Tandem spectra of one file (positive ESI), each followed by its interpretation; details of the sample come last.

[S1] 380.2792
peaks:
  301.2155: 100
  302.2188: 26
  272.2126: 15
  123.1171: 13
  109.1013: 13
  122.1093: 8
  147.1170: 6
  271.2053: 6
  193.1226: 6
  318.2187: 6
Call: Composition C22H38NO4+; not identified further. Retention 5.3 min.
Assigned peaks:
301.2155 C20H29O2+ loss of C2H9NO2
272.2126 C19H28O+•
271.2053 C19H27O+ loss of C3H11NO3
193.1226 C12H17O2+ loss of C10H21NO2
147.1170 C11H15+
123.1171 C9H15+
109.1013 C8H13+

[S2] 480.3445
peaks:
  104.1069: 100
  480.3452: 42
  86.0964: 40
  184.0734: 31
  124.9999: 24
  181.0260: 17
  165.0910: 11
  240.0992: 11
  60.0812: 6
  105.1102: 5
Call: Composition C24H51NO6P+; not identified further. Class: Glycerophospholipids. Retention 5.3 min.
Assigned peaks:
480.3452 C24H51NO6P+ (precursor)
240.0992 C8H19NO5P+
184.0734 C5H15NO4P+
181.0260 C5H10O5P+
165.0910 C10H13O2+
124.9999 C2H6O4P+
104.1069 C5H14NO+
86.0964 C5H12N+
60.0812 C3H10N+

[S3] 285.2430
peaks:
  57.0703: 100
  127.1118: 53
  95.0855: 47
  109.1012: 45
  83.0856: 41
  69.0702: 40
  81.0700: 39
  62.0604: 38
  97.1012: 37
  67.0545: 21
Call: Composition C17H33O3+; not identified further. Retention 5.4 min.
Assigned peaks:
127.1118 C8H15O+ loss of C9H18O2
109.1012 C8H13+ loss of C9H20O3
97.1012 C7H13+ loss of C10H20O3
95.0855 C7H11+ loss of C10H22O3
83.0856 C6H11+
81.0700 C6H9+
69.0702 C5H9+
67.0545 C5H7+
57.0703 C4H9+

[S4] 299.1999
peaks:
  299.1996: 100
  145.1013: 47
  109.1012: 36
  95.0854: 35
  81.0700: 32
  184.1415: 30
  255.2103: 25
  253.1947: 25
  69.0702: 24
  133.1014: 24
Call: Composition C20H27O2+; not identified further. Retention 5.4 min.
Structure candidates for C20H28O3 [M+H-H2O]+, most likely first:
hydroxyretinoate, CC(C=CC1=C(C)C(O)CCC1(C)C)=CC=CC(C)=CC(=O)O (12%)
none of these (88%)
Assigned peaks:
299.1996 C20H27O2+ (precursor)
255.2103 C19H27+ loss of CO2
253.1947 C19H25+ loss of CH2O2
145.1013 C11H13+ loss of C9H14O2
133.1014 C10H13+ loss of C10H14O2
109.1012 C8H13+ loss of C12H14O2
95.0854 C7H11+
81.0700 C6H9+
69.0702 C5H9+

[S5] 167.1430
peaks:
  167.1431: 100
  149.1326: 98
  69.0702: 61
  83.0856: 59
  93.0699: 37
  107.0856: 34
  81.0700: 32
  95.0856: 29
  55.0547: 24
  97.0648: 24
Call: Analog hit: 12-Hydroxy lauric acid | O=C(O)CCCCCCCCCCCO | [M+H-2H2O]+ | delta -14.0157 | -CH2. That gives C11H19O+. The scaffold is a hypothesis. Retention 5.5 min.
Assigned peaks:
167.1431 C11H19O+ (precursor)
149.1326 C11H17+ loss of H2O
107.0856 C8H11+ loss of C3H8O
97.0648 C6H9O+ loss of C5H10
95.0856 C7H11+ loss of C4H8O
93.0699 C7H9+ loss of C4H10O
83.0856 C6H11+ loss of C5H8O
81.0700 C6H9+ loss of C5H10O
69.0702 C5H9+ loss of C6H10O
55.0547 C4H7+ loss of C7H12O

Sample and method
Sample origin: Mus musculus
Instrument: Q Exactive
Medium: high-fat diet
Time: age 10.5 weeks
Treatment: air (control)
Genotype: Ldlr knockout
Method: RPLC positive mode Q Exactive
Material: feces
Health: healthy
Data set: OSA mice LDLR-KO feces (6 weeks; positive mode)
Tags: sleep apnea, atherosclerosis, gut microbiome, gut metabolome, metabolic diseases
